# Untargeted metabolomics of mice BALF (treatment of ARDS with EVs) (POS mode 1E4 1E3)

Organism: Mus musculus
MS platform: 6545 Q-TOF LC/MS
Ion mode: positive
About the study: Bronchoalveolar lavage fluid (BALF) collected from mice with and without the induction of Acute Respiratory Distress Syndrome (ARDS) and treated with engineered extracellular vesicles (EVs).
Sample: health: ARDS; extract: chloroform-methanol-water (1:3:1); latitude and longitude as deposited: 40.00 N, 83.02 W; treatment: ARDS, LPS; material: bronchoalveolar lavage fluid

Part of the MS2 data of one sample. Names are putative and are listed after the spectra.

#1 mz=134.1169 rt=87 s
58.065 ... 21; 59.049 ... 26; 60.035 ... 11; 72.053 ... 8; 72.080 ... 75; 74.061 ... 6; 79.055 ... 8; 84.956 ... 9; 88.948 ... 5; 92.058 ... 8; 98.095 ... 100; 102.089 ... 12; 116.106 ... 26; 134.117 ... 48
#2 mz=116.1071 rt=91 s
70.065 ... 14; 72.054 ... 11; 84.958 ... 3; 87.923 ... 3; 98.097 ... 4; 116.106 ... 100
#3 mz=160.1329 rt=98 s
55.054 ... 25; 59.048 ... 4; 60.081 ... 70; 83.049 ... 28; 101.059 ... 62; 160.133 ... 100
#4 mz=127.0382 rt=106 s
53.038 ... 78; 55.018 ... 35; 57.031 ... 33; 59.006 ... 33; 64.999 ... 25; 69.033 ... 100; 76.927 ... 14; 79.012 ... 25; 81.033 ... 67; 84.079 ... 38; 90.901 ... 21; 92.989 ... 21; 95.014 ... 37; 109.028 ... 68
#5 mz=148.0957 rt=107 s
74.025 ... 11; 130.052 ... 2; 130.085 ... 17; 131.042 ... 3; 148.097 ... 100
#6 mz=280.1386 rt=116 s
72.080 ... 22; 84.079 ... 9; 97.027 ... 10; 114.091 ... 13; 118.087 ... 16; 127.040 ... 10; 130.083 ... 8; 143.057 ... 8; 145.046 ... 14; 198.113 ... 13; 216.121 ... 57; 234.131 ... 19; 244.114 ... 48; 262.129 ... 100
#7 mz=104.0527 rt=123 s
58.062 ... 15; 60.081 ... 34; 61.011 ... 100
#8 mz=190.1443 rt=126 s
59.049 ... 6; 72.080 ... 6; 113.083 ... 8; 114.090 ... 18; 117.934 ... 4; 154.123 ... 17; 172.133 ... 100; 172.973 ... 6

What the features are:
1 (134.1169): Likely formula C6H15NO2 ([M+H]+, ion C6H16NO2+). Estimated probability 0.97.
Peak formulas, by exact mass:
- 58.065 = C3H8N+ (loss of C3H8O2)
- 59.049 = C3H7O+ (loss of C3H9NO)
- 72.080 = C4H10N+ (loss of C2H6O2)
- 74.061 = C3H8NO+ (loss of C3H8O)
- 98.095 = C6H12N+ (loss of 2 H2O)
- 116.106 = C6H14NO+ (loss of H2O)
- 134.117 = precursor
2 (116.1071): Composition C6H14NO+; not identified further.
Peak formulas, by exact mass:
- 70.065 = C4H8N+ (loss of C2H6O)
- 98.097 = C6H12N+ (loss of H2O)
- 116.106 = precursor
3 (160.1329): Composition C8H18NO2+; not identified further. Estimated probability 1.00.
Peak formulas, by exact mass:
- 55.054 = C4H7+
- 59.048 = C3H7O+
- 60.081 = C3H10N+
- 83.049 = C5H7O+ (loss of C3H11NO)
- 101.059 = C5H9O2+ (loss of C3H9N)
- 160.133 = precursor
4 (127.0382): Composition C6H7O3+; not identified further. Estimated probability 1.00.
Peak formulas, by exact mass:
- 53.038 = C4H5+ (loss of C2H2O3)
- 55.018 = C3H3O+ (loss of C3H4O2)
- 69.033 = C4H5O+ (loss of C2H2O2)
- 81.033 = C5H5O+ (loss of CH2O2)
- 95.014 = C5H3O2+ (loss of CH4O)
- 109.028 = C6H5O2+ (loss of H2O)
5 (148.0957): Composition C6H14NO3+; not identified further.
Peak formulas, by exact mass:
- 74.025 = C2H4NO2+ (loss of C4H10O)
- 130.085 = C6H12NO2+ (loss of H2O)
- 148.097 = precursor
6 (280.1386): Likely formula C11H21NO7 ([M+H]+, ion C11H22NO7+). Likely class: Carboxylic acids and derivatives.
Peak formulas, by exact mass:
- 72.080 = C4H10N+
- 84.079 = C5H10N+
- 97.027 = C5H5O2+
- 114.091 = C6H12NO+
- 118.087 = C5H12NO2+
- 127.040 = C6H7O3+
- 198.113 = C10H16NO3+ (loss of CH6O4)
- 216.121 = C10H18NO4+ (loss of CH2O2 + H2O)
- 234.131 = C10H20NO5+ (loss of CH2O2)
- 244.114 = C11H18NO5+ (loss of 2 H2O)
- 262.129 = C11H20NO6+ (loss of H2O)
Structure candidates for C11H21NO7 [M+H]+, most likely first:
- N-(1-Deoxy-1-fructosyl)valine, CC(C)C(NCC1(O)OC(CO)C(O)C1O)C(=O)O (0.15)
- CC(C)C(NCC(=O)C(O)C(O)C(O)CO)C(=O)O (0.08)
- N-(1-deoxy-fructopyranos-1-yl)-valine betaine, CC(C)C(NCC1(O)OCC(O)C(O)C1O)C(=O)O (0.07)
- something else (0.70)
7 (104.0527): Likely formula C4H9NS ([M+H]+, ion C4H10NS+). Estimated probability 0.98.
Peak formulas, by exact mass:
- 60.081 = C3H10N+ (loss of CS)
- 61.011 = C2H5S+ (loss of C2H5N)
Structure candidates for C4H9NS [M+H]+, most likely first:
- Thiomorpholine, C1CSCCN1 (0.33)
- 1-(methylsulfanylmethyl)aziridine, CSCN1CC1 (0.06)
- 2-methyl-1,3-thiazolidine, CC1NCCS1 (0.05)
- something else (0.56)
8 (190.1443): Likely formula C9H19NO3 ([M+H]+, ion C9H20NO3+). Estimated probability 0.96.
Peak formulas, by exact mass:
- 59.049 = C3H7O+
- 72.080 = C4H10N+
- 114.090 = C6H12NO+ (loss of C3H8O2)
- 154.123 = C9H16NO+ (loss of 2 H2O)
- 172.133 = C9H18NO2+ (loss of H2O)
